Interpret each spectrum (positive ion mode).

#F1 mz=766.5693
dominant [> 60 %]: 184.074 | minor [5–25 %]: 86.099	109.072	139.114	146.984 [C4H4O4P+]	147.120	164.010 [C4H7NO4P+]	165.092 [C10H13O2+]	295.152	627.522
-> Ion formula C44H81NO7P+; adduct and structure open. Likely class: Glycerophospholipids. Observed at 637 s.

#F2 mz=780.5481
dominant [> 60 %]: 146.984 [C4H4O4P+]	597.481	780.547 [C42H80NNaO8P+ precursor] | major [25–60 %]: 575.500	598.485	721.475 [C39H71NaO8P+ (C3H9N lost)] | minor [5–25 %]: 86.101	184.074	576.502	722.478
-> Ion formula C42H80NNaO8P+; adduct and structure open. Likely class: Glycerophospholipids. Observed at 740 s.

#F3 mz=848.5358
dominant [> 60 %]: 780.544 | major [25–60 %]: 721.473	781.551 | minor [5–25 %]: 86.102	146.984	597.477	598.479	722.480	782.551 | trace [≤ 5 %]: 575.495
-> Unassigned. Observed at 771 s.

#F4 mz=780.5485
dominant [> 60 %]: 146.983 [C2H5NaO4P+]	597.479	780.542 | major [25–60 %]: 598.478	721.470 | minor [5–25 %]: 86.100	184.072	575.497	576.500	722.478 [C38H70NNaO8P+ (C4H10 lost)]
-> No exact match. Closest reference: PC 34:1 ([M+Na]+ 782.5670), shifted by -2.0157 (-H2). Ion C42H80NNaO8P+, neutral C42H80NO8P. Reads as two fewer hydrogens (one more ring or double bond). The scaffold is a hypothesis. Possibly an in-source product of F3. Observed at 773 s.

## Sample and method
Source: Mus musculus
Acquired on: maXis 4G
Sample metadata: material: esophagus; treatment: PLT bile acid gavage; extract: methanol-water (7:3)
Study: Bile acids gavage experiment
